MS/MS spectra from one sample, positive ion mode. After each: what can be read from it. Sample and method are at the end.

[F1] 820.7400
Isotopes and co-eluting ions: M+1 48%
strong (>30%): 67.055 [C5H7+] 69.071 [C5H9+] 71.086 [C5H11+] 81.071 [C6H9+] 83.087 [C6H11+] 95.086 [C7H11+] 109.102 [C8H13+] 121.102 [C9H13+] 135.117 [C10H15+] 313.274 [C19H37O3+] 339.290 [C21H39O3+] 521.455 577.521 [C37H69O4+] 578.522
What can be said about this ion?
[M+NH4]+ of TG 48:2, C51H94O6 (rule-based lipid annotation). Retention time: 2780 s. Energy setting: 30.

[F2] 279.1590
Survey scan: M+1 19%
strong (>30%): 149.024 [C8H5O3+]
medium (5-30%): 57.071 [C4H9+] 135.946 150.027 153.956 160.990 177.993 179.001 191.071 [C11H11O3+ loss of C5H12O] 209.081 [C11H13O4+ loss of C5H10] 221.047
weak (<5%): 118.943 167.035 196.003
What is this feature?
Ion C16H23O4+, likely [M+H]+ of C16H22O4; structure open. Likely class: Benzene and substituted derivatives. (p = 1.00). Retention time: 2782 s. Energy setting: 30.
Ranked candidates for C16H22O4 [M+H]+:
- Dibutyl phthalate, CCCCOC(=O)c1ccccc1C(=O)OCCCC (0.30)
- Diisobutyl phthalate, CC(C)COC(=O)c1ccccc1C(=O)OCC(C)C (0.09)
- not listed (0.61)

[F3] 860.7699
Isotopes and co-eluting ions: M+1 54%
strong (>30%): 69.071 [C5H9+] 81.071 [C6H9+] 83.086 [C6H11+] 95.086 [C7H11+] 109.102 [C8H13+] 121.102 [C9H13+] 149.133 [C11H17+] 154.831 561.488 [C36H65O4+] 563.509
medium (5-30%): 67.943 159.166
What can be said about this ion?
Ion C54H102NO6+, likely [M+NH4]+ of C54H98O6; structure open. Likely class: Glycerolipids. (p = 1.00). Retention time: 2783 s. Energy setting: 30.

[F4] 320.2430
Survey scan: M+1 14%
strong (>30%): 111.117 [C8H15+]
medium (5-30%): 69.071 [C5H9+] 112.121 129.128 [C8H17O+] 149.024 199.170 [C12H23O2+]
weak (<5%): 71.050 [C4H7O+] 109.101 122.925 215.164
What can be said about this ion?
Ion C16H34NO5+, likely [M+NH4]+ of C16H30O5; structure open. (p = 0.95). Retention time: 2786 s. Energy setting: 30.

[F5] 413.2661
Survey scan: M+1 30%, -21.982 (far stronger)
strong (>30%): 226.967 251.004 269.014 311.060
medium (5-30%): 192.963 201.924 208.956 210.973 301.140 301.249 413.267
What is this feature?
Unknown. Retention time: 2792 s. Energy setting: 30.

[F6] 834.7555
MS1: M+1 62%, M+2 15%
strong (>30%): 67.055 [C5H7+] 69.071 [C5H9+] 71.086 [C5H11+] 81.071 [C6H9+] 83.086 [C6H11+] 85.102 [C6H13+] 95.086 [C7H11+] 97.102 [C7H13+] 109.102 [C8H13+] 121.102 [C9H13+] 135.117 [C10H15+] 535.474 [C34H63O4+] 536.473 591.535 [C38H71O4+]
What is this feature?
Lipid: TG 49:2 (C52H96O6, [M+NH4]+). Retention time: 2793 s. Energy setting: 30.

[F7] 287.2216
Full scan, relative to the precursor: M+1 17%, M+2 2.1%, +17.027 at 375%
strong (>30%): 69.071 [C5H9+] 111.117 [C8H15+]
medium (5-30%): 112.121
Annotation?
Best structure, with high confidence: 2,2,4-Trimethyl-1,3-pentadienol diisobutyrate, CC(C)C(=O)OCC(C)(C)C(OC(=O)C(C)C)C(C)C (C16H30O4, [M+H]+). Likely class: Carboxylic acids and derivatives. (p = 0.93). Retention time: 2795 s. Energy setting: 30.
Ranked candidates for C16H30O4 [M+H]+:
- 2,2,4-Trimethyl-1,3-pentadienol diisobutyrate, CC(C)C(=O)OCC(C)(C)C(OC(=O)C(C)C)C(C)C (0.93)
- not listed (0.07)

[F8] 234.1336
strong (>30%): 173.081 [C8H13O4+ loss of C2H7NO] 217.107 [C10H17O5+ loss of NH3]
medium (5-30%): 89.060 [C4H9O2+] 101.060 [C5H9O2+] 111.045 [C6H7O2+] 129.055 [C6H9O3+] 155.071 [C8H11O3+ loss of C2H9NO2] 199.098 [C10H15O4+ loss of H2O + NH3] 218.111
weak (<5%): 57.071 [C4H9+] 98.919 109.102 [C8H13+] 174.085
Annotation?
Composition C10H20NO5+; not identified further. (p = 1.00). Retention time: 2796 s. Energy setting: 30.

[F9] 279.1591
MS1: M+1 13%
strong (>30%): 149.024 [C8H5O3+]
medium (5-30%): 57.071 [C4H9+] 135.946 150.027 153.956 179.000 191.071 [C11H11O3+ loss of C5H12O] 209.081 [C11H13O4+ loss of C5H10] 221.047
weak (<5%): 118.943 136.954 160.990 177.992 196.003
What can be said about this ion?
Ion C16H23O4+, likely [M+H]+ of C16H22O4; structure open. Likely class: Benzene and substituted derivatives. (p = 1.00). Retention time: 2800 s. Energy setting: 30.
Ranked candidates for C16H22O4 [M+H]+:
- Dibutyl phthalate, CCCCOC(=O)c1ccccc1C(=O)OCCCC (0.30)
- Diisobutyl phthalate, CC(C)COC(=O)c1ccccc1C(=O)OCC(C)C (0.09)
- not listed (0.61)

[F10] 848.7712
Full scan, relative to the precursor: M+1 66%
strong (>30%): 81.071 [C6H9+] 95.086 [C7H11+] 97.102 [C7H13+] 549.489 [C35H65O4+] 550.493 603.534
medium (5-30%): 67.055 [C5H7+] 69.071 [C5H9+] 71.086 [C5H11+] 83.086 [C6H11+] 109.102 [C8H13+] 111.117 [C8H15+] 121.102 [C9H13+] 135.117 [C10H15+]
What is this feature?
triacylglycerol; TG 50:2; C53H98O6; [M+NH4]+. Retention time: 2802 s. Energy setting: 30.

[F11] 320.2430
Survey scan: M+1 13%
strong (>30%): 111.117 [C8H15+]
medium (5-30%): 69.071 [C5H9+] 112.121 122.925 129.128 [C8H17O+] 149.024 199.170 [C12H23O2+]
weak (<5%): 59.050 [C3H7O+] 109.102 [C8H13+]
Annotation?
Ion C16H34NO5+, likely [M+NH4]+ of C16H30O5; structure open. (p = 0.96). Retention time: 2804 s. Energy setting: 30.

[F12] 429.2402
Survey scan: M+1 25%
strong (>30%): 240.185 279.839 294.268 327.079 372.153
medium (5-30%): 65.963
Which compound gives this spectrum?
Unknown. Retention time: 2805 s. Energy setting: 30.

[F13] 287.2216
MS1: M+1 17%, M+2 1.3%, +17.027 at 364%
strong (>30%): 69.071 [C5H9+] 111.117 [C8H15+]
medium (5-30%): 112.121
weak (<5%): 70.074
Which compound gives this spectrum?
2,2,4-Trimethyl-1,3-pentadienol diisobutyrate, C16H30O4, [M+H]+, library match (level 2). SMILES CC(C)C(=O)OCC(C)(C)C(OC(=O)C(C)C)C(C)C. Class: Organic acids and derivatives / Carboxylic acids and derivatives. Retention time: 2812 s. Energy setting: 30.

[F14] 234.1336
strong (>30%): 173.081 [C8H13O4+ loss of C2H7NO] 217.107 [C10H17O5+ loss of NH3]
medium (5-30%): 101.060 [C5H9O2+] 111.045 [C6H7O2+] 129.055 [C6H9O3+] 155.071 [C8H11O3+ loss of C2H9NO2] 199.096 [C10H15O4+ loss of H2O + NH3] 218.111
weak (<5%): 57.071 89.061 [C4H9O2+] 174.085 179.107 217.129
What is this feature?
Composition C10H20NO5+; not identified further. (p = 1.00). Retention time: 2813 s. Energy setting: 30.

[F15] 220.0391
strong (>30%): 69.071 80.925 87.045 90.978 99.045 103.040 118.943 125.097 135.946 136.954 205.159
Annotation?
No annotation. Retention time: 2815 s. Energy setting: 30.

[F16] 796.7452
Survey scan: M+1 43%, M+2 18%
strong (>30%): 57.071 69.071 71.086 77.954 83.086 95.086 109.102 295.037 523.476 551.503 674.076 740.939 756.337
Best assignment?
Unknown. Retention time: 2817 s. Energy setting: 30.

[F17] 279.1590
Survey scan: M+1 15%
strong (>30%): 149.024 [C8H5O3+]
medium (5-30%): 57.071 [C4H9+] 135.946 150.027 153.956 179.001 191.071 [C11H11O3+ loss of C5H12O] 209.081 [C11H13O4+ loss of C5H10]
weak (<5%): 118.943 160.990 167.035 177.992 196.003 221.048
What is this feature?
Ion C16H23O4+, likely [M+H]+ of C16H22O4; structure open. Likely class: Benzene and substituted derivatives. (p = 1.00). Retention time: 2817 s. Energy setting: 30.
Ranked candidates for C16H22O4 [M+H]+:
- Dibutyl phthalate, CCCCOC(=O)c1ccccc1C(=O)OCCCC (0.30)
- Diisobutyl phthalate, CC(C)COC(=O)c1ccccc1C(=O)OCC(C)C (0.09)
- not listed (0.61)

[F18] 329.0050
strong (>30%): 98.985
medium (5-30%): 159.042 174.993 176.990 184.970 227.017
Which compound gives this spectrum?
Unassigned. Retention time: 2819 s. Energy setting: 30.

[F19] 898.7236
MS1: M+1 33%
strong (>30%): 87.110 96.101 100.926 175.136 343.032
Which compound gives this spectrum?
Not annotated. Retention time: 2821 s. Energy setting: 30.

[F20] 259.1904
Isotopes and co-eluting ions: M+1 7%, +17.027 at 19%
strong (>30%): 101.060 [C5H9O2+] 111.045 [C6H7O2+] 129.055 [C6H9O3+] 147.066 [C6H11O4+]
medium (5-30%): 57.071 [C4H9+] 113.060 [C6H9O2+] 117.023 122.925 135.033 139.963 171.102 [C9H15O3+ loss of C5H12O] 174.985 185.118 [C10H17O3+ loss of C4H10O] 217.032
What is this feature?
Ion C14H27O4+, likely [M+H]+ of C14H26O4; structure open. Likely class: Fatty Acyls. (p = 0.98). Retention time: 2821 s. Energy setting: 30.
Ranked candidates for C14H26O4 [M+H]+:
- Diisobutyl adipate, CC(C)COC(=O)CCCCC(=O)OCC(C)C (0.49)
- dibutyladipate, CCCCOC(=O)CCCCC(=O)OCCCC (0.13)
- not listed (0.38)

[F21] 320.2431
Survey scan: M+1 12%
strong (>30%): 69.071 [C5H9+] 111.118 [C8H15+]
medium (5-30%): 112.121 129.128 [C8H17O+] 149.024 199.170 [C12H23O2+]
weak (<5%): 57.071 122.925
Annotation?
Ion C16H34NO5+, likely [M+NH4]+ of C16H30O5; structure open. (p = 0.95). Retention time: 2823 s. Energy setting: 30.

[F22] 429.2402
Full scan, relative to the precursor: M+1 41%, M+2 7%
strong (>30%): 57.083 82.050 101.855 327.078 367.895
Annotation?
No annotation. Retention time: 2823 s. Energy setting: 30.

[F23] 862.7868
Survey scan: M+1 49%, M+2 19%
strong (>30%): 67.055 [C5H7+] 69.071 [C5H9+] 81.071 [C6H9+] 83.086 [C6H11+] 95.086 [C7H11+] 97.102 [C7H13+] 123.118 [C9H15+] 272.925 563.500 564.506 664.104
medium (5-30%): 135.117 [C10H15+] 639.896 767.589
Best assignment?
Best ion formula, uncertain: C54H104NO6+. Retention time: 2827 s. Energy setting: 30.

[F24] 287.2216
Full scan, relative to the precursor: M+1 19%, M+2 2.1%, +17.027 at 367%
strong (>30%): 69.071 [C5H9+] 111.118 [C8H15+]
medium (5-30%): 112.121
weak (<5%): 70.074
Which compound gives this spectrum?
Level 2: 2,2,4-Trimethyl-1,3-pentadienol diisobutyrate | C16H30O4 | [M+H]+ | C(C)(C)C(OC(=O)C(C)C)C(C)(C)COC(=O)C(C)C. Belongs to Organic acids and derivatives > Carboxylic acids and derivatives. Retention time: 2830 s. Energy setting: 30.

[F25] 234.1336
strong (>30%): 173.081 [C8H13O4+ loss of C2H7NO] 217.107 [C10H17O5+ loss of NH3]
medium (5-30%): 89.060 [C4H9O2+] 101.060 [C5H9O2+] 111.045 [C6H7O2+] 129.055 [C6H9O3+] 155.071 [C8H11O3+ loss of C2H9NO2] 199.097 [C10H15O4+ loss of H2O + NH3] 218.111
weak (<5%): 57.071 109.102 173.118 174.085
Best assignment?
Composition C10H20NO5+; not identified further. (p = 1.00). Retention time: 2832 s. Energy setting: 30.

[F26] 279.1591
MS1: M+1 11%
strong (>30%): 149.024 [C8H5O3+]
medium (5-30%): 57.071 [C4H9+] 135.946 150.027 153.956 160.990 179.001 191.071 [C11H11O3+ loss of C5H12O] 209.081 [C11H13O4+ loss of C5H10]
weak (<5%): 118.943 136.954 177.993 196.003 221.047
What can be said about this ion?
Ion C16H23O4+, likely [M+H]+ of C16H22O4; structure open. Likely class: Benzene and substituted derivatives. (p = 1.00). Retention time: 2834 s. Energy setting: 30.
Ranked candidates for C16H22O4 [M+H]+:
- Dibutyl phthalate, CCCCOC(=O)c1ccccc1C(=O)OCCCC (0.30)
- Diisobutyl phthalate, CC(C)COC(=O)c1ccccc1C(=O)OCC(C)C (0.09)
- not listed (0.61)

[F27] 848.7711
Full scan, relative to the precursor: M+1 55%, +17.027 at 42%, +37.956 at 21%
strong (>30%): 67.055 [C5H7+] 69.071 [C5H9+] 71.086 [C5H11+] 81.070 [C6H9+] 83.086 [C6H11+] 95.086 [C7H11+] 109.102 [C8H13+] 121.102 [C9H13+] 123.118 [C9H15+] 135.117 [C10H15+] 341.302 547.469 549.489 [C35H65O4+] 605.551 [C39H73O4+]
What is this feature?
Ion C53H102NO6+, likely [M+NH4]+ of C53H98O6; structure open. Likely class: Glycerolipids. (p = 1.00). Retention time: 2836 s. Energy setting: 30.

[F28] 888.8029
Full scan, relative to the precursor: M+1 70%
strong (>30%): 69.071 [C5H9+] 81.071 [C6H9+] 83.086 [C6H11+] 95.086 [C7H11+] 97.102 [C7H13+] 109.102 [C8H13+] 135.117 [C10H15+] 589.520 [C38H69O4+] 590.519 591.533
medium (5-30%): 67.055 [C5H7+] 107.086 [C8H11+] 121.101 [C9H13+] 603.530
What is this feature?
triacylglycerol; TG 53:3; C56H102O6; [M+NH4]+. Sum composition; the individual chains are not resolved. Retention time: 2838 s. Energy setting: 30.

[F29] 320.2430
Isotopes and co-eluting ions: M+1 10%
strong (>30%): 111.117 [C8H15+]
medium (5-30%): 69.071 [C5H9+] 112.121 122.925 129.128 [C8H17O+] 149.024 199.170 [C12H23O2+]
weak (<5%): 59.050 [C3H7O+] 109.102 [C8H13+] 215.164
Which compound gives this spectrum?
Ion C16H34NO5+, likely [M+NH4]+ of C16H30O5; structure open. (p = 0.95). Retention time: 2840 s. Energy setting: 30.

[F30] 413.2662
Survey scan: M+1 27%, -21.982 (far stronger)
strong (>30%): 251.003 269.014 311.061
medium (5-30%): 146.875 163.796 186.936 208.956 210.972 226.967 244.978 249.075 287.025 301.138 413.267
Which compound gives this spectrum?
Not annotated. Retention time: 2842 s. Energy setting: 30.

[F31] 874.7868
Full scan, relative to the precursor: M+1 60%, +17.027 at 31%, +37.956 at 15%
strong (>30%): 69.071 [C5H9+] 71.087 [C5H11+] 81.071 [C6H9+] 83.086 [C6H11+] 95.086 [C7H11+] 102.066 109.102 [C8H13+] 121.102 [C9H13+] 123.117 [C9H15+] 135.117 [C10H15+] 187.982 553.754 575.501 722.276
Which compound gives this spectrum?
Best ion formula, uncertain: C55H104NO6+. Retention time: 2843 s. Energy setting: 30.

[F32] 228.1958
strong (>30%): 81.071 [C6H9+] 83.086 [C6H11+] 84.961 95.086 [C7H11+] 97.102 [C7H13+] 109.102 [C8H13+] 116.952 123.117 [C9H15+] 163.029 163.966 175.149 [C13H19+ loss of 2 H2O + NH3] 193.159 [C13H21O+ loss of H2O + NH3]
medium (5-30%): 117.960 133.101 [C10H13+ loss of C3H13NO2]
Annotation?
Composition C13H26NO2+; not identified further. (p = 1.00). Retention time: 2846 s. Energy setting: 30.

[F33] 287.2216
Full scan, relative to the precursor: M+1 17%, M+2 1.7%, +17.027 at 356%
strong (>30%): 69.071 [C5H9+] 111.117 [C8H15+]
medium (5-30%): 112.121
weak (<5%): 70.074
Annotation?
C16H30O4, seen as [M+H]+. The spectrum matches 2,2,4-Trimethyl-1,3-pentadienol diisobutyrate, CC(C)C(=O)OCC(C)(C)C(OC(=O)C(C)C)C(C)C (MSI level 2). Compound class: Carboxylic acids and derivatives. Retention time: 2847 s. Energy setting: 30.

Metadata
Study organism: Reticulitermes speratus
Mass spectrometer: Q Exactive
Sample metadata: tissue: Secondary queen midgut content; isolate: SQMC_MT548; organism: Reticulitermes speratus
Accession: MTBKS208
